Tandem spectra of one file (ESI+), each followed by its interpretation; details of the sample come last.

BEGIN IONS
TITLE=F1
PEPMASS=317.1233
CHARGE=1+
81.034 19 C5H5O+
167.071 27 C9H11O3+ loss of C5H10O5
182.058 24 C9H10O4+•
185.081 27 C9H13O4+ loss of C5H8O4
194.058 100 C10H10O4+•
197.081 67 C10H13O4+ loss of C4H8O4
209.081 78 C11H13O4+ loss of C3H8O4
251.091 20 C13H15O5+ loss of CH6O3
263.091 43 C14H15O5+ loss of 3 H2O
281.102 23 C14H17O6+ loss of 2 H2O
END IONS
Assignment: Ion C14H21O8+, likely [M+H]+ of C14H20O8; structure open. Retention time: 1.7 min.

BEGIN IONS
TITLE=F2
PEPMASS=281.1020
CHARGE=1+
81.034 95 C5H5O+
185.081 22 C9H13O4+ loss of C5H4O2
191.070 19 C11H11O3+ loss of C3H6O3
204.079 21 C12H12O3+•
220.073 18 C12H12O4+•
221.081 55 C12H13O4+ loss of C2H4O2
223.095 18 C12H15O4+ loss of C2H2O2
235.097 25 C13H15O4+ loss of CH2O2
263.091 100 C14H15O5+ loss of H2O
281.101 33 C14H17O6+ (precursor)
END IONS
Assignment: Ion formula C14H17O6+; adduct and structure open. Retention time: 1.7 min.

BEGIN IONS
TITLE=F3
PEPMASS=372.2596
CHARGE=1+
89.060 100 C4H9O2+
90.063 5
133.086 85 C6H13O3+
134.089 5
177.112 22 C8H17O4+ loss of C8H21NO4
221.139 4
283.174 4
327.201 64 C14H31O8+ loss of C2H7N
328.205 11
372.260 9 C16H38NO8+ (precursor)
END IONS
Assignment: Ion C16H38NO8+, likely [M+NH4]+ of C16H34O8; structure open. Class: Organooxygen compounds. Retention time: 1.7 min.
Chance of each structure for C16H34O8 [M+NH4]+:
CCOCCOCCOCCOCCOCCOCCOCCO: 20%
something else: 80%

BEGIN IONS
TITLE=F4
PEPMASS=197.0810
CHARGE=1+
73.029 35 C3H5O2+ loss of C7H8O2
125.060 34 C7H9O2+ loss of C3H4O2
126.063 3
137.096 2
151.039 100 C8H7O3+ loss of C2H6O
151.075 4 C9H11O2+ loss of CH2O2
152.043 9
179.070 39 C10H11O3+ loss of H2O
180.074 5
197.081 16 C10H13O4+ (precursor)
END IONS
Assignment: Ion formula C10H13O4+; adduct and structure open. Retention time: 1.7 min.

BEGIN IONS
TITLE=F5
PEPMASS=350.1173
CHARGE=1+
70.066 6 C4H8N+
106.065 100 C7H8N+
107.069 7
114.001 10 C4H4NOS+
114.037 4 C5H8NS+
118.065 4 C8H8N+
160.043 21 C6H10NO2S+ loss of C10H10N2O2
164.053 6 C9H10NS+ loss of C7H10N2O4
174.055 18 C10H8NO2+ loss of C6H12N2O2S
192.048 19 C10H10NOS+ loss of C6H10N2O3
END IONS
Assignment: Ampicillin, C16H19N3O4S, [M+H]+, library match (level 2). SMILES CC1(C)SC2C(NC(=O)C(N)c3ccccc3)C(=O)N2C1C(=O)O. Retention time: 1.7 min.

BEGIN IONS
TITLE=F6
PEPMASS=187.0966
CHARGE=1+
79.054 9 C6H7+ loss of C3H8O4
81.070 16 C6H9+ loss of C3H6O4
95.086 30 C7H11+ loss of C2H4O4
105.070 10 C8H9+ loss of CH6O4
123.081 100 C8H11O+ loss of CH2O2 + H2O
124.084 10
141.091 12 C8H13O2+ loss of CH2O2
151.076 39 C9H11O2+ loss of 2 H2O
169.086 18 C9H13O3+ loss of H2O
187.097 9 C9H15O4+ (precursor)
END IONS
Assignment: Ion formula C9H15O4+; adduct and structure open. Retention time: 1.7 min.

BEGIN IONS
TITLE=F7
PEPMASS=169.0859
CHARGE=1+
79.054 12 C6H7+ loss of C3H6O3
81.070 10 C6H9+ loss of C3H4O3
95.086 51 C7H11+ loss of C2H2O3
105.070 12 C8H9+ loss of CH2O2 + H2O
123.081 100 C8H11O+ loss of CH2O2
124.084 10
125.060 10 C7H9O2+ loss of C2H4O
141.055 26
151.076 23 C9H11O2+ loss of H2O
169.086 20 C9H13O3+ (precursor)
END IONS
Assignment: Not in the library, but it fragments like Terrein (CCCC1CC(=O)C(=O)C1=O) offset by +14.0157 = +CH2. So [M+H]+ of C9H12O3. The scaffold is a hypothesis. May be an in-source fragment of F6. Retention time: 1.7 min.

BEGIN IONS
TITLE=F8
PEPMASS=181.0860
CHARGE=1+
93.070 22 C7H9+ loss of C3H4O3
95.049 42 C6H7O+ loss of C4H6O2
99.044 49 C5H7O2+ loss of C5H6O
121.065 20 C8H9O+ loss of C2H4O2
135.081 68 C9H11O+ loss of CH2O2
136.076 29
153.091 20 C9H13O2+ loss of CO
163.076 100 C10H11O2+ loss of H2O
164.069 22
181.086 85 C10H13O3+ (precursor)
END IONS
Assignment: Ion formula C10H13O3+; adduct and structure open. Retention time: 1.7 min.

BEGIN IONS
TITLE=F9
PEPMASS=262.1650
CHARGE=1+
81.070 83 C6H9+ loss of C6H15NO5
95.086 42 C7H11+ loss of C5H13NO5
117.055 38 C5H9O3+ loss of C7H15NO2
123.081 100 C8H11O+ loss of C4H13NO4
151.076 48 C9H11O2+ loss of C3H13NO3
167.107 52 C10H15O2+ loss of C2H9NO3
197.117 50 C11H17O3+ loss of CH7NO2
209.118 90 C12H17O3+ loss of 2 H2O + NH3
227.128 66 C12H19O4+ loss of H2O + NH3
245.138 74 C12H21O5+ loss of NH3
END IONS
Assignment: Ion formula C12H24NO5+; adduct and structure open. Retention time: 1.7 min.

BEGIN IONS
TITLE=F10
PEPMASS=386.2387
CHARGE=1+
85.029 10 C4H5O2+
87.044 100 C4H7O2+
89.060 71 C4H9O2+
103.039 33 C4H7O3+
113.060 27 C6H9O2+
131.070 16 C6H11O3+
133.086 46 C6H13O3+
175.097 15 C8H15O4+
177.113 12 C8H17O4+
341.181 20 C14H29O9+ loss of C2H7N
END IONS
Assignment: Ion C16H36NO9+, likely [M+NH4]+ of C16H32O9; structure open. Retention time: 1.7 min.
Chance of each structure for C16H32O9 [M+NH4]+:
CCOC(=O)COCCOCCOCCOCCOCCOCCO: 11%
OCCOCCOCCOC=COCCOCCOCCOCCO (in silico): 3%
something else: 86%

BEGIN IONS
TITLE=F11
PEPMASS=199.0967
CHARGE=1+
93.070 14 C7H9+ loss of C3H6O4
95.049 79 C6H7O+ loss of C4H8O3
97.065 14 C6H9O+ loss of C4H6O3
99.044 31 C5H7O2+ loss of C5H8O2
111.081 16 C7H11O+ loss of C3H4O3
135.081 40 C9H11O+ loss of CH2O2 + H2O
139.075 17 C8H11O2+ loss of C2H4O2
153.091 18 C9H13O2+ loss of CH2O2
163.076 43 C10H11O2+ loss of 2 H2O
181.086 100 C10H13O3+ loss of H2O
END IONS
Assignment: Ion formula C10H15O4+; adduct and structure open. Retention time: 1.7 min.

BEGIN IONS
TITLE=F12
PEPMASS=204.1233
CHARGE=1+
81.070 11 C6H9+ loss of C3H9NO4
95.086 15 C7H11+ loss of C2H7NO4
123.081 100 C8H11O+ loss of CH7NO3
141.091 24 C8H13O2+ loss of CH5NO2
151.076 86 C9H11O2+ loss of 2 H2O + NH3
152.079 11
169.086 77 C9H13O3+ loss of H2O + NH3
170.089 8
187.097 98 C9H15O4+ loss of NH3
188.100 11
END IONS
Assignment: Ion formula C9H18NO4+; adduct and structure open. Retention time: 1.7 min.

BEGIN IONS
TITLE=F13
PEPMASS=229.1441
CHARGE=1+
71.049 12 C4H7O+ loss of C8H14O3
95.049 65 C6H7O+ loss of C6H14O3
99.044 100 C5H7O2+ loss of C7H14O2
109.065 26 C7H9O+ loss of C5H12O3
135.080 28 C9H11O+ loss of C3H10O3
151.112 15 C10H15O+ loss of C2H6O3
153.091 30 C9H13O2+ loss of C3H8O2
169.122 29 C10H17O2+ loss of C2H4O2
193.122 10 C12H17O2+ loss of 2 H2O
211.133 10 C12H19O3+ loss of H2O
END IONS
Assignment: Ion C12H21O4+, likely [M+H]+ of C12H20O4; structure open. Retention time: 1.7 min.

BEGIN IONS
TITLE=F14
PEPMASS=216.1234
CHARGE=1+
95.049 13 C6H7O+ loss of C4H11NO3
99.044 8 C5H7O2+ loss of C5H11NO2
111.080 11 C7H11O+ loss of C3H7NO3
135.080 10 C9H11O+ loss of CH7NO3
139.075 14 C8H11O2+ loss of C2H7NO2
151.076 6 C9H11O2+ loss of CH7NO2
163.075 14 C10H11O2+ loss of 2 H2O + NH3
181.086 100 C10H13O3+ loss of H2O + NH3
182.089 13
199.096 28 C10H15O4+ loss of NH3
END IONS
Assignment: Ion C10H18NO4+, likely [M+NH4]+ of C10H14O4; structure open. Retention time: 1.7 min.
Chance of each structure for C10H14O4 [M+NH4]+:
1-(2-methyl-5-oxooxolan-2-yl)pentane-1,4-dione, CC(=O)CCC(=O)C1(C)CCC(=O)O1: 15%
5-methyl-5-[(5-oxooxolan-2-yl)methyl]oxolan-2-one, CC1(CC2CCC(=O)O2)CCC(=O)O1: 3%
something else: 82%

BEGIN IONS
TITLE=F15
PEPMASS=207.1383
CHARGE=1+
85.065 14 C5H9O+ loss of C8H10O
95.086 100 C7H11+ loss of C6H8O2
107.086 19 C8H11+ loss of C5H8O2
119.086 18 C9H11+ loss of C4H8O2
123.081 53 C8H11O+ loss of C5H8O
147.117 12 C11H15+ loss of C2H4O2
149.096 73 C10H13O+ loss of C3H6O
161.133 16 C12H17+ loss of CH2O2
189.128 17 C13H17O+ loss of H2O
207.138 39 C13H19O2+ (precursor)
END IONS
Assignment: Ion formula C13H19O2+; adduct and structure open. Retention time: 1.8 min.

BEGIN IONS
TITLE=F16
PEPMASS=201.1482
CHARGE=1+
71.050 74 C4H7O+ loss of C7H14O2
73.065 47 C4H9O+ loss of C7H12O2
93.070 39 C7H9+ loss of C4H12O3
95.086 70 C7H11+ loss of C4H10O3
97.065 100 C6H9O+ loss of C5H12O2
99.081 78 C6H11O+ loss of C5H10O2
119.086 53 C9H11+ loss of C2H10O3
137.096 59 C9H13O+ loss of C2H8O2
165.091 23
183.138 60 C11H19O2+ loss of H2O
END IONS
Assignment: Ion formula C11H21O3+; adduct and structure open. Retention time: 1.8 min.

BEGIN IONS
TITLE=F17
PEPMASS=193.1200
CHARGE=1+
59.050 54 C3H7O+ loss of C9H10O
105.070 82 C8H9+ loss of C4H8O2
133.065 74 C9H9O+ loss of C3H8O
133.101 85 C10H13+ loss of C2H4O2
135.044 100 C8H7O2+ loss of C4H10
135.080 89 C9H11O+ loss of C3H6O
161.060 84
165.127 39 C11H17O+ loss of CO
179.070 34
193.122 64 C12H17O2+ (precursor)
END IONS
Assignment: Ion formula C12H17O2+; adduct and structure open. Retention time: 1.8 min.

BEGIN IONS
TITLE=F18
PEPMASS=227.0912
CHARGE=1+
55.018 6 C3H3O+ loss of C8H12O4
73.029 46 C3H5O2+ loss of C8H10O3
123.044 12 C7H7O2+ loss of C4H8O3
140.047 45 C7H8O3+•
155.070 99 C8H11O3+ loss of C3H4O2
156.074 9
181.050 100 C9H9O4+ loss of C2H6O
182.053 10
209.081 30 C11H13O4+ loss of H2O
227.092 26 C11H15O5+ (precursor)
END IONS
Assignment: Ion C11H15O5+, likely [M+H]+ of C11H14O5; structure open. Retention time: 1.8 min.
Chance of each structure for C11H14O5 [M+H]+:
COc1cc(C(=O)CCO)cc(OC)c1O: 44%
COc1cc(C(=O)CCO)cc(CO)c1O: 3%
something else: 53%

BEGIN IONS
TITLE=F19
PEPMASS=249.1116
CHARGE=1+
129.070 6 C10H9+ loss of C4H8O4
131.086 11 C10H11+ loss of C4H6O4
159.081 22 C11H11O+ loss of C3H6O3
161.096 8 C11H13O+ loss of C3H4O3
187.075 15 C12H11O2+ loss of C2H6O2
189.091 10 C12H13O2+ loss of C2H4O2
197.118 5
204.078 8 C12H12O3+•
231.102 7 C14H15O3+ loss of H2O
249.112 100 C14H17O4+ (precursor)
END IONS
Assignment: Ion formula C14H17O4+; adduct and structure open. Retention time: 1.8 min.

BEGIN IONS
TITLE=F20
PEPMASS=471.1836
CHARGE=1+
95.010 3 C3H4NaO2+
113.021 5 C3H6NaO3+
185.042 6 C6H10NaO5+
203.053 2 C6H12NaO6+
234.086 25 C11H15NaO4+•
235.091 5
259.079 6 C9H16NaO7+
277.105 3 C13H18NaO5+ loss of C7H14O6
441.173 4 C19H30NaO10+ loss of CH2O
471.184 100 C20H32NaO11+ (precursor)
END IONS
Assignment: Ion C20H32NaO11+, likely [M+Na]+ of C20H32O11; structure open. Retention time: 1.8 min.
Chance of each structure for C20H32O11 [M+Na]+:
COc1cc(CCCO)cc(OC)c1OC(CO)COC1OC(CO)C(O)C(O)C1O (in silico): 19%
COc1cc(OC(CO)COC2OC(CO)C(O)C(O)C2O)c(OC)cc1CCCO: 13%
something else: 68%

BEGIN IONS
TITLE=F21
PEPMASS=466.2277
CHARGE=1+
107.049 9 C7H7O+
135.081 7 C9H11O+
163.076 41 C10H11O2+
167.070 66 C9H11O3+
195.102 38 C11H15O3+
211.097 11 C11H15O4+
213.112 100 C11H17O4+
214.116 12
287.149 47 C14H23O6+ loss of C6H13NO5
288.152 7
END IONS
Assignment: Ion C20H36NO11+, likely [M+NH4]+ of C20H32O11; structure open. Retention time: 1.8 min.
Chance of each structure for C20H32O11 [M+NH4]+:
COc1cc(CCCO)cc(OC)c1OC(CO)COC1OC(CO)C(O)C(O)C1O (in silico): 14%
COc1cc(OC(CO)COC2OC(CO)C(O)C(O)C2O)c(OC)cc1CCCO: 6%
something else: 80%

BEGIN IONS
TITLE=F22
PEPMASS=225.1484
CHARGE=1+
95.049 38 C6H7O+ loss of C7H14O2
99.044 86 C5H7O2+ loss of C8H14O
107.086 43 C8H11+ loss of C5H10O3
119.086 54 C9H11+ loss of C4H10O3
121.101 74 C9H13+ loss of C4H8O3
123.080 100 C8H11O+ loss of C5H10O2
143.107 38 C8H15O2+ loss of C5H6O
149.096 75 C10H13O+ loss of C3H8O2
161.133 45 C12H17+ loss of CH2O2 + H2O
207.138 82 C13H19O2+ loss of H2O
END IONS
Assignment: Ion formula C13H21O3+; adduct and structure open. Retention time: 1.8 min.

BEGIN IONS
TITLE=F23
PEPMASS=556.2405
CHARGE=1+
167.070 30 C9H11O3+
175.076 41 C11H11O2+
175.119 33
181.050 14 C9H9O4+
181.086 35 C10H13O3+
235.097 17 C13H15O4+
301.106 11 C17H17O5+
329.138 19 C19H21O5+
347.149 100 C19H23O6+
348.153 21
END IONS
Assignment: Ion C26H38NO12+, likely [M+NH4]+ of C26H34O12; structure open. Retention time: 1.8 min.

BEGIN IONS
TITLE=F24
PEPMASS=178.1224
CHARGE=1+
58.066 19 C3H8N+ loss of C8H8O
73.029 14
91.054 15 C7H7+ loss of C4H9NO
119.049 45 C8H7O+ loss of C3H9N
119.086 9 C9H11+ loss of C2H5NO
133.101 11 C10H13+ loss of CH3NO
137.060 9
147.044 5
149.012 7
178.123 100 C11H16NO+ (precursor)
END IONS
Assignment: Ion formula C11H16NO+; adduct and structure open. Retention time: 1.8 min.
Chance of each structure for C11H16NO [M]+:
(2-formylphenyl)methyl-trimethylazanium, C[N+](C)(C)Cc1ccccc1C=O: 16%
trimethyl(phenacyl)azanium, C[N+](C)(C)CC(=O)c1ccccc1: 9%
(3-formylphenyl)methyl-trimethylazanium, C[N+](C)(C)Cc1cccc(C=O)c1: 6%
something else: 69%

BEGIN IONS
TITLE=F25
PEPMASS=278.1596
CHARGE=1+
95.086 19 C7H11+ loss of C5H13NO6
99.044 21 C5H7O2+ loss of C7H17NO4
123.081 62 C8H11O+ loss of C4H13NO5
141.091 19 C8H13O2+ loss of C4H11NO4
149.024 22 C8H5O3+ loss of C4H19NO3
151.076 34 C9H11O2+ loss of C3H13NO4
169.086 19 C9H13O3+ loss of C3H11NO3
187.096 28 C9H15O4+ loss of C3H9NO2
243.123 100 C12H19O5+ loss of H2O + NH3
261.107 20
END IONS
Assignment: Ion C12H24NO6+, likely [M+NH4]+ of C12H20O6; structure open. Retention time: 1.8 min.

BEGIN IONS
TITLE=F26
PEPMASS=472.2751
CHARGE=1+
69.034 18 C4H5O+
83.049 12 C5H7O+
87.044 44 C4H7O2+
89.060 100 C4H9O2+
99.044 37 C5H7O2+
111.044 27 C6H7O2+
133.086 61 C6H13O3+
155.070 27 C8H11O3+
455.248 42 C20H39O11+ loss of NH3
456.255 9
END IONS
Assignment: Ion C20H42NO11+, likely [M+NH4]+ of C20H38O11; structure open. Retention time: 1.9 min.
Chance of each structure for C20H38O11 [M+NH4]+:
OCCOCCOCCOCCOC1COC2C(OCCOCCOCCO)COC12 (in silico): 12%
OCCOCCOCCOCCOC=COC=COCCOCCOCCOCCO (in silico): 3%
something else: 85%

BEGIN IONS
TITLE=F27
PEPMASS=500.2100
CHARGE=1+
89.060 25 C4H9O2+
233.070 23 C12H11NO4+•
239.107 43 C16H15O2+
283.096 92
315.122 100
316.126 22
333.133 59 C18H21O6+ loss of C5H13NO5
351.144 100 C18H23O7+ loss of C5H11NO4
352.148 21
453.201 48 C22H31NO9+•
END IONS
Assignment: Ion formula C23H34NO11+; adduct and structure open. Retention time: 1.9 min.

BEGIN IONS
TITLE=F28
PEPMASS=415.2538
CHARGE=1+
73.065 1
87.044 5 C4H7O2+
89.060 100 C4H9O2+
90.063 4
131.070 1 C6H11O3+
133.086 52 C6H13O3+
134.089 3
177.112 10 C8H17O4+
221.139 1 C10H21O5+ loss of C8H18O5
415.255 2 C18H39O10+ (precursor)
END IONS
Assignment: Formula C18H38O10, ion [M+H]+. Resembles Nonaethylene glycol (OCCOCCOCCOCCOCCOCCOCCOCCOCCO) but not peak for peak; possibly an isomer. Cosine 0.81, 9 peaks. Retention time: 1.9 min.

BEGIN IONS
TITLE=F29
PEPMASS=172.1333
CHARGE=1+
56.050 31 C3H6N+ loss of C6H12O2
67.055 15 C5H7+ loss of C4H11NO2
69.070 17 C5H9+ loss of C4H9NO2
95.086 12 C7H11+ loss of C2H7NO2
109.101 42 C8H13+ loss of CH5NO2
137.096 12 C9H13O+ loss of H2O + NH3
148.977 11
150.014 19
154.123 100 C9H16NO+ loss of H2O
172.133 36 C9H18NO2+ (precursor)
END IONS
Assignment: Ion formula C9H18NO2+; adduct and structure open. Retention time: 1.9 min.

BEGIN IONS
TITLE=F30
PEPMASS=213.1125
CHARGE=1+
55.055 11 C4H7+ loss of C7H10O4
83.086 45 C6H11+ loss of C5H6O4
93.070 17 C7H9+ loss of C4H8O4
95.086 15 C7H11+ loss of C4H6O4
111.081 26 C7H11O+ loss of C4H6O3
137.096 10 C9H13O+ loss of C2H4O3
153.091 18 C9H13O2+ loss of C2H4O2
157.086 18 C8H13O3+ loss of C3H4O
175.097 26 C8H15O4+ loss of C3H2
213.112 100 C11H17O4+ (precursor)
END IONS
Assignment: Ion formula C11H17O4+; adduct and structure open. Retention time: 1.9 min.

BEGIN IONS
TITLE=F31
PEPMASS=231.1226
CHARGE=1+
55.055 17 C4H7+ loss of C7H12O5
69.070 13 C5H9+ loss of C6H10O5
83.086 100 C6H11+ loss of C5H8O5
111.081 53 C7H11O+ loss of C4H8O4
121.101 14
129.091 12 C7H13O2+ loss of C4H6O3
157.086 37 C8H13O3+ loss of C3H6O2
175.097 71 C8H15O4+ loss of C3H4O
213.112 44 C11H17O4+ loss of H2O
231.123 52 C11H19O5+ (precursor)
END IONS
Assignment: Level 3: related to the [M+H]+ ion of Suberyl glycine, O=C(O)CCCCCCC(=O)NCC(=O)O, with +CH -N (-0.9952 Da). Formula C11H18O5, [M+H]+. Treat the relationship as a lead only. Retention time: 1.9 min.

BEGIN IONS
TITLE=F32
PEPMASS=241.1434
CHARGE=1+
71.049 18 C4H7O+ loss of C9H14O3
95.049 13 C6H7O+ loss of C7H14O3
99.044 100 C5H7O2+ loss of C8H14O2
109.065 11 C7H9O+ loss of C6H12O3
123.080 19 C8H11O+ loss of C5H10O3
141.091 13 C8H13O2+ loss of C5H8O2
163.112 17 C11H15O+ loss of C2H6O3
165.091 11 C10H13O2+ loss of C3H8O2
205.122 16 C13H17O2+ loss of 2 H2O
223.133 24 C13H19O3+ loss of H2O
END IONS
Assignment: Ion formula C13H21O4+; adduct and structure open. Retention time: 2.0 min.

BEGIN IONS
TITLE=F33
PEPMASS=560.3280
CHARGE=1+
69.034 15 C4H5O+
87.044 37 C4H7O2+
89.060 100 C4H9O2+
99.044 37 C5H7O2+
111.044 19 C6H7O2+
125.060 9 C7H9O2+
133.086 56 C6H13O3+
155.070 20 C8H11O3+
177.112 11 C8H17O4+
543.302 9 C24H47O13+ loss of NH3
END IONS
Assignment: Ion C24H50NO13+, likely [M+NH4]+ of C24H46O13; structure open. Retention time: 2.0 min.

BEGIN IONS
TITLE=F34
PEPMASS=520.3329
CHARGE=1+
87.044 8 C4H7O2+
89.060 100 C4H9O2+
90.063 4
131.070 3 C6H11O3+
133.086 59 C6H13O3+
134.089 3
175.097 2 C8H15O4+
177.112 16 C8H17O4+
221.139 2 C10H21O5+
503.306 4 C22H47O12+ loss of NH3
END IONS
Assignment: C22H46O12, seen as [M+NH4]+. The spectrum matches undecaethylene glycol, OCCOCCOCCOCCOCCOCCOCCOCCOCCOCCOCCO (MSI level 2). Retention time: 2.0 min.

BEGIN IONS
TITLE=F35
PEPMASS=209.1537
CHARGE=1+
71.049 41 C4H7O+ loss of C9H14O
93.070 23 C7H9+ loss of C6H12O2
99.044 40 C5H7O2+ loss of C8H14
99.080 23 C6H11O+ loss of C7H10O
123.080 100 C8H11O+ loss of C5H10O
125.096 41 C8H13O+ loss of C5H8O
133.101 44 C10H13+ loss of C3H8O2
151.112 53 C10H15O+ loss of C3H6O
173.133 21 C13H17+ loss of 2 H2O
209.154 31 C13H21O2+ (precursor)
END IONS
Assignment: Ion formula C13H21O2+; adduct and structure open. Retention time: 2.0 min.

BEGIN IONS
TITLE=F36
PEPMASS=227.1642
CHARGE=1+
71.050 36 C4H7O+ loss of C9H16O2
109.101 40 C8H13+ loss of C5H10O3
121.029 35
123.081 100 C8H11O+ loss of C5H12O2
127.112 29 C8H15O+ loss of C5H8O2
133.101 38 C10H13+ loss of C3H10O3
151.112 50 C10H15O+ loss of C3H8O2
173.133 24 C13H17+ loss of 3 H2O
191.143 28 C13H19O+ loss of 2 H2O
209.154 55 C13H21O2+ loss of H2O
END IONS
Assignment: Ion C13H23O3+, likely [M+H]+ of C13H22O3; structure open. Retention time: 2.0 min.
Chance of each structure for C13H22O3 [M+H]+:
6,6-dimethyl-2,5,10-undecanetrione, CC(=O)CCCC(C)(C)C(=O)CCC(C)=O: 12%
something else: 88%

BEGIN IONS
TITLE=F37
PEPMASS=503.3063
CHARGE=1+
73.065 2
87.044 9 C4H7O2+
89.060 100 C4H9O2+
90.063 4
131.070 2 C6H11O3+
133.086 54 C6H13O3+
134.089 3
177.112 11 C8H17O4+
178.116 1
447.346 1
END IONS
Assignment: [M+H]+ of undecaethylene glycol (C22H46O12); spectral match. OCCOCCOCCOCCOCCOCCOCCOCCOCCOCCOCCO. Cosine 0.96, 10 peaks. Retention time: 2.0 min.

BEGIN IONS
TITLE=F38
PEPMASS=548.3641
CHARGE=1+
87.044 8 C4H7O2+
89.060 100 C4H9O2+
90.063 3
133.086 70 C6H13O3+
134.089 4
177.112 21 C8H17O4+
221.139 3
231.054 5
503.306 7 C22H47O12+ loss of C2H7N
548.364 4 C24H54NO12+ (precursor)
END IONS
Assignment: Ion C24H54NO12+, likely [M+NH4]+ of C24H50O12; structure open. Retention time: 2.0 min.
Chance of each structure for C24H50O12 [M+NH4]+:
CCOCCOCCOCCOCCOCCOCCOCCOCCOCCOCCOCCO (in silico): 13%
something else: 87%

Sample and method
Species: Homo sapiens
Acquired on: Q Exactive
Sample metadata: material: feces; time: day 6; method: C18 reverse phase, positive ESI, Q Exactive; extract: ethanol-water (9:1)
Keywords: SEED, untargeted metabolomics, fecal
